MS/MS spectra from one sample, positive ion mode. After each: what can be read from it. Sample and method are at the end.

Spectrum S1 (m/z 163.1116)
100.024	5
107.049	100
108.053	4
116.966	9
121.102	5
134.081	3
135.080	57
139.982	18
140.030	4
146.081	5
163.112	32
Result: The ion is C11H15O+. Estimated probability 1.00. Eluted at 3.1 min.
Peak assignments: 107.049 = C7H7O+ (loss of C4H8); 121.102 = C9H13+ (loss of C2H2O); 135.080 = C9H11O+ (loss of C2H4); 163.112 = C11H15O+ precursor

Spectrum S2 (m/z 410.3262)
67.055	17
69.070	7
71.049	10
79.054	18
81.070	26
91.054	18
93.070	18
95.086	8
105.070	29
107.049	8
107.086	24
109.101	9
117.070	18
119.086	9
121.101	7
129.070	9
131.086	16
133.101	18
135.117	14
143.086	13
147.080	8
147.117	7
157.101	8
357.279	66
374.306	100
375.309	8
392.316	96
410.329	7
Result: The ion is C24H44NO4+. Estimated probability 0.99. Eluted at 3.2 min.
Peak assignments: 67.055 = C5H7+; 69.070 = C5H9+; 71.049 = C4H7O+; 79.054 = C6H7+; 81.070 = C6H9+; 91.054 = C7H7+; 93.070 = C7H9+; 95.086 = C7H11+; 105.070 = C8H9+; 107.049 = C7H7O+; 107.086 = C8H11+; 109.101 = C8H13+; 117.070 = C9H9+; 119.086 = C9H11+; 121.101 = C9H13+; 129.070 = C10H9+; 131.086 = C10H11+; 133.101 = C10H13+; 135.117 = C10H15+; 143.086 = C11H11+; 147.080 = C10H11O+; 147.117 = C11H15+; 157.101 = C12H13+; 357.279 = C24H37O2+ (loss of 2 H2O + NH3); 374.306 = C24H40NO2+ (loss of 2 H2O); 392.316 = C24H42NO3+ (loss of H2O); 410.329 = C24H44NO4+ precursor

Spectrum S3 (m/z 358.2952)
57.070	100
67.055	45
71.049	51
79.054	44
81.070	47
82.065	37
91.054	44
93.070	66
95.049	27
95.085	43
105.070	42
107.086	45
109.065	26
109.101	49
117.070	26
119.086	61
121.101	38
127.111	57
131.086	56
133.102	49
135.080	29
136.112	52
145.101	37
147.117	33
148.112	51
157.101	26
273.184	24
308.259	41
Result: Tentative composition C20H40NO4+. Estimated probability 0.63. Eluted at 3.2 min.
Peak assignments: 57.070 = C4H9+; 67.055 = C5H7+; 71.049 = C4H7O+; 79.054 = C6H7+; 81.070 = C6H9+; 82.065 = C5H8N+; 91.054 = C7H7+; 93.070 = C7H9+; 95.049 = C6H7O+; 95.085 = C7H11+; 105.070 = C8H9+; 107.086 = C8H11+; 109.065 = C7H9O+; 109.101 = C8H13+; 117.070 = C9H9+; 119.086 = C9H11+; 121.101 = C9H13+; 127.111 = C8H15O+; 131.086 = C10H11+; 133.102 = C10H13+; 135.080 = C9H11O+; 136.112 = C9H14N+; 145.101 = C11H13+; 147.117 = C11H15+; 148.112 = C10H14N+; 157.101 = C12H13+; 308.259 = C19H34NO2+ (loss of CH6O2)

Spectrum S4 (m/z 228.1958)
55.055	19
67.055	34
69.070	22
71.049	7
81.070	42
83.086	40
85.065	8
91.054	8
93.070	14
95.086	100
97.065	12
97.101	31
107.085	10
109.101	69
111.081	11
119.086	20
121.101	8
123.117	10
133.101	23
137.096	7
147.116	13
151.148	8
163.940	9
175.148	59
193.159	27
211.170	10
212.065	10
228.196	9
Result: The ion is C13H26NO2+. Class: Fatty Acyls. Estimated probability 1.00. Eluted at 3.2 min.
Peak assignments: 55.055 = C4H7+ (loss of C9H19NO2); 67.055 = C5H7+ (loss of C8H19NO2); 69.070 = C5H9+ (loss of C8H17NO2); 71.049 = C4H7O+ (loss of C9H19NO); 81.070 = C6H9+ (loss of C7H17NO2); 83.086 = C6H11+ (loss of C7H15NO2); 85.065 = C5H9O+ (loss of C8H17NO); 91.054 = C7H7+ (loss of C6H19NO2); 93.070 = C7H9+ (loss of C6H17NO2); 95.086 = C7H11+ (loss of C6H15NO2); 97.065 = C6H9O+ (loss of C7H17NO); 97.101 = C7H13+ (loss of C6H13NO2); 107.085 = C8H11+ (loss of C5H15NO2); 109.101 = C8H13+ (loss of C5H13NO2); 111.081 = C7H11O+ (loss of C6H15NO); 119.086 = C9H11+ (loss of C4H15NO2); 121.101 = C9H13+ (loss of C4H13NO2); 123.117 = C9H15+ (loss of C4H11NO2); 133.101 = C10H13+ (loss of C3H13NO2); 147.116 = C11H15+ (loss of C2H11NO2); 151.148 = C11H19+ (loss of C2H7NO2); 175.148 = C13H19+ (loss of 2 H2O + NH3); 193.159 = C13H21O+ (loss of H2O + NH3); 211.170 = C13H23O2+ (loss of NH3); 228.196 = C13H26NO2+ precursor

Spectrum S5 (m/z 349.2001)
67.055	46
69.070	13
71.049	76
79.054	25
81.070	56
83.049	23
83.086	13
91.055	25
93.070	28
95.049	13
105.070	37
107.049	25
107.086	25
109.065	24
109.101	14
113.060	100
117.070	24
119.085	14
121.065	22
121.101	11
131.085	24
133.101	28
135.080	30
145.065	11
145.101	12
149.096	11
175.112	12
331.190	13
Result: Unassigned. Eluted at 3.3 min.

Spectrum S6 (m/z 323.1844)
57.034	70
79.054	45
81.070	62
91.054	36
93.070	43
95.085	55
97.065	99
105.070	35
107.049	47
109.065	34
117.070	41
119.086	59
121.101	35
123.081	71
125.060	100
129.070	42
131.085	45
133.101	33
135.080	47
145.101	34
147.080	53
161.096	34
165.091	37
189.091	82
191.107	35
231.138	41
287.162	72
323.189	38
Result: The ion is C18H27O5+. This ion alone may not settle the call. Estimated probability 0.97. Eluted at 3.3 min.
Peak assignments: 57.034 = C3H5O+; 79.054 = C6H7+; 81.070 = C6H9+; 91.054 = C7H7+; 93.070 = C7H9+; 95.085 = C7H11+; 97.065 = C6H9O+; 105.070 = C8H9+; 107.049 = C7H7O+; 109.065 = C7H9O+; 117.070 = C9H9+; 119.086 = C9H11+; 121.101 = C9H13+; 123.081 = C8H11O+; 125.060 = C7H9O2+ (loss of C11H18O3); 129.070 = C10H9+ (loss of C8H18O5); 131.085 = C10H11+ (loss of C8H16O5); 133.101 = C10H13+ (loss of C8H14O5); 135.080 = C9H11O+ (loss of C9H16O4); 145.101 = C11H13+ (loss of C7H14O5); 147.080 = C10H11O+ (loss of C8H16O4); 161.096 = C11H13O+ (loss of C7H14O4); 165.091 = C10H13O2+ (loss of C8H14O3); 189.091 = C12H13O2+ (loss of C6H14O3); 191.107 = C12H15O2+ (loss of C6H12O3); 231.138 = C15H19O2+ (loss of C3H8O3); 323.189 = C18H27O5+ precursor

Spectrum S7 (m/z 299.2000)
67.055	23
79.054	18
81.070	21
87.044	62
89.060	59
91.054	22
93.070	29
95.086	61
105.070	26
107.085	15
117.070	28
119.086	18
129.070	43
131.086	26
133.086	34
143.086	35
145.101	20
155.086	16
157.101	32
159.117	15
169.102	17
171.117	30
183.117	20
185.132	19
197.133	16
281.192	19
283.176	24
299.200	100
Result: The ion is C20H27O2+. Estimated probability 1.00. Eluted at 3.3 min.
Peak assignments: 67.055 = C5H7+; 79.054 = C6H7+; 81.070 = C6H9+; 87.044 = C4H7O2+; 91.054 = C7H7+; 93.070 = C7H9+; 95.086 = C7H11+; 105.070 = C8H9+ (loss of C12H18O2); 107.085 = C8H11+ (loss of C12H16O2); 117.070 = C9H9+ (loss of C11H18O2); 119.086 = C9H11+ (loss of C11H16O2); 129.070 = C10H9+ (loss of C10H18O2); 131.086 = C10H11+ (loss of C10H16O2); 143.086 = C11H11+ (loss of C9H16O2); 145.101 = C11H13+ (loss of C9H14O2); 155.086 = C12H11+ (loss of C8H16O2); 157.101 = C12H13+ (loss of C8H14O2); 159.117 = C12H15+ (loss of C8H12O2); 169.102 = C13H13+ (loss of C7H14O2); 171.117 = C13H15+ (loss of C7H12O2); 183.117 = C14H15+ (loss of C6H12O2); 185.132 = C14H17+ (loss of C6H10O2); 197.133 = C15H17+ (loss of C5H10O2); 299.200 = C20H27O2+ precursor

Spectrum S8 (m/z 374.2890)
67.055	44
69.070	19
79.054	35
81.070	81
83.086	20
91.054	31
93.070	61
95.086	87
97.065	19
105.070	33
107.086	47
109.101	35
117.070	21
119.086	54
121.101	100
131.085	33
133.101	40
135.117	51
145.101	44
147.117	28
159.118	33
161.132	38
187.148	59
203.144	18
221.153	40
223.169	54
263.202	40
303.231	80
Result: C20H40NO5+; most likely C20H36O5 as [M+NH4]+. No structure assigned. Estimated probability 0.98. Eluted at 3.4 min.
Peak assignments: 67.055 = C5H7+; 69.070 = C5H9+; 79.054 = C6H7+; 81.070 = C6H9+; 83.086 = C6H11+; 91.054 = C7H7+; 93.070 = C7H9+; 95.086 = C7H11+; 97.065 = C6H9O+; 105.070 = C8H9+; 107.086 = C8H11+; 109.101 = C8H13+; 117.070 = C9H9+; 119.086 = C9H11+; 121.101 = C9H13+; 131.085 = C10H11+; 133.101 = C10H13+; 135.117 = C10H15+; 145.101 = C11H13+; 147.117 = C11H15+; 159.118 = C12H15+; 161.132 = C12H17+; 187.148 = C14H19+ (loss of C6H21NO5); 203.144 = C14H19O+ (loss of C6H21NO4); 263.202 = C17H27O2+ (loss of C3H13NO3); 303.231 = C20H31O2+ (loss of H9NO3)

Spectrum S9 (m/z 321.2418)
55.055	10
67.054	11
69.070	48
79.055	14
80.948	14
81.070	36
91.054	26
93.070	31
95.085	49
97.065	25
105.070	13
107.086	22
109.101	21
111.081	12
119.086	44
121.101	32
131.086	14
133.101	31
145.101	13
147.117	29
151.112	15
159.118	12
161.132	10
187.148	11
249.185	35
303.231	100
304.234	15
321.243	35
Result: C20H33O3+; most likely C20H32O3 as [M+H]+. No structure assigned. Estimated probability 0.77. Eluted at 3.4 min.
Peak assignments: 55.055 = C4H7+; 67.054 = C5H7+; 69.070 = C5H9+; 79.055 = C6H7+; 81.070 = C6H9+; 91.054 = C7H7+; 93.070 = C7H9+; 95.085 = C7H11+; 97.065 = C6H9O+; 105.070 = C8H9+; 107.086 = C8H11+; 109.101 = C8H13+; 111.081 = C7H11O+; 119.086 = C9H11+; 121.101 = C9H13+; 131.086 = C10H11+ (loss of C10H22O3); 133.101 = C10H13+ (loss of C10H20O3); 145.101 = C11H13+ (loss of C9H20O3); 147.117 = C11H15+ (loss of C9H18O3); 151.112 = C10H15O+ (loss of C10H18O2); 161.132 = C12H17+ (loss of C8H16O3); 187.148 = C14H19+ (loss of C6H14O3); 249.185 = C16H25O2+ (loss of C4H8O); 303.231 = C20H31O2+ (loss of H2O); 321.243 = C20H33O3+ precursor

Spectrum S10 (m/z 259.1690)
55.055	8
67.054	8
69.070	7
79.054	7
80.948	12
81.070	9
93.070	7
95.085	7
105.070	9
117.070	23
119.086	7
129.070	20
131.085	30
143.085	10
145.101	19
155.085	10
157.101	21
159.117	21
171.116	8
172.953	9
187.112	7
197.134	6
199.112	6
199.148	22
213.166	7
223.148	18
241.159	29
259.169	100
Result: The ion is C17H23O2+. Estimated probability 1.00. Eluted at 3.4 min.
Peak assignments: 55.055 = C4H7+; 67.054 = C5H7+ (loss of C12H16O2); 69.070 = C5H9+ (loss of C12H14O2); 79.054 = C6H7+ (loss of C11H16O2); 81.070 = C6H9+ (loss of C11H14O2); 93.070 = C7H9+ (loss of C10H14O2); 95.085 = C7H11+ (loss of C10H12O2); 105.070 = C8H9+ (loss of C9H14O2); 117.070 = C9H9+ (loss of C8H14O2); 119.086 = C9H11+ (loss of C8H12O2); 129.070 = C10H9+ (loss of C7H14O2); 131.085 = C10H11+ (loss of C7H12O2); 143.085 = C11H11+ (loss of C6H12O2); 145.101 = C11H13+ (loss of C6H10O2); 155.085 = C12H11+ (loss of C5H12O2); 157.101 = C12H13+ (loss of C5H10O2); 159.117 = C12H15+ (loss of C5H8O2); 171.116 = C13H15+ (loss of C4H8O2); 187.112 = C13H15O+ (loss of C4H8O); 199.112 = C14H15O+ (loss of C3H8O); 199.148 = C15H19+ (loss of C2H4O2); 223.148 = C17H19+ (loss of 2 H2O); 241.159 = C17H21O+ (loss of H2O); 259.169 = C17H23O2+ precursor

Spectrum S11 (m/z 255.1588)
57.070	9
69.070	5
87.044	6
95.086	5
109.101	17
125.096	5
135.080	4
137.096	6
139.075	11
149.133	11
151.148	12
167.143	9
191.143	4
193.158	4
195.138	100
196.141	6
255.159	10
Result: The ion is C14H23O4+. Estimated probability 0.99. Eluted at 3.4 min.
Peak assignments: 57.070 = C4H9+ (loss of C10H14O4); 69.070 = C5H9+ (loss of C9H14O4); 87.044 = C4H7O2+ (loss of C10H16O2); 95.086 = C7H11+ (loss of C7H12O4); 109.101 = C8H13+ (loss of C6H10O4); 125.096 = C8H13O+ (loss of C6H10O3); 135.080 = C9H11O+ (loss of C5H12O3); 137.096 = C9H13O+ (loss of C5H10O3); 139.075 = C8H11O2+ (loss of C6H12O2); 149.133 = C11H17+ (loss of C3H6O4); 151.148 = C11H19+ (loss of C3H4O4); 167.143 = C11H19O+ (loss of C3H4O3); 191.143 = C13H19O+ (loss of CH2O2 + H2O); 195.138 = C12H19O2+ (loss of C2H4O2); 255.159 = C14H23O4+ precursor

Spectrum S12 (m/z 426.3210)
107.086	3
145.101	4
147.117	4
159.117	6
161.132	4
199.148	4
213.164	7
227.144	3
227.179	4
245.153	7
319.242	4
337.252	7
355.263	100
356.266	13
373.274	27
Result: cholic acid, C24H40O5, [M+NH4]+, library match (level 2). SMILES CC(CCC(=O)O)C1CCC2C3C(O)CC4CC(O)CCC4(C)C3CC(O)C12C Regioisomers cannot be ruled out by MS2. Compound class: Lipids and lipid-like molecules > Steroids and steroid derivatives. Eluted at 3.4 min.
Peak assignments: 107.086 = C8H11+; 145.101 = C11H13+; 147.117 = C11H15+; 159.117 = C12H15+; 161.132 = C12H17+; 199.148 = C15H19+; 213.164 = C16H21+; 227.144 = C16H19O+ (loss of C8H25NO4); 227.179 = C17H23+ (loss of C7H21NO5); 337.252 = C24H33O+ (loss of H11NO4); 355.263 = C24H35O2+ (loss of H9NO3); 373.274 = C24H37O3+ (loss of 2 H2O + NH3)

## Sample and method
Source given for the study: environmental samples
Acquired on: Q Exactive
Preparation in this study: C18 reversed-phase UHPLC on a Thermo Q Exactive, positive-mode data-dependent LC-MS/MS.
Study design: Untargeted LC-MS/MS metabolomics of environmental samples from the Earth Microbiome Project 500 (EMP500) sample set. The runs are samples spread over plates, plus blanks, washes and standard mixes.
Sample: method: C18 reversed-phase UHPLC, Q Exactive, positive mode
Dataset: EMP 500 Metabolomics
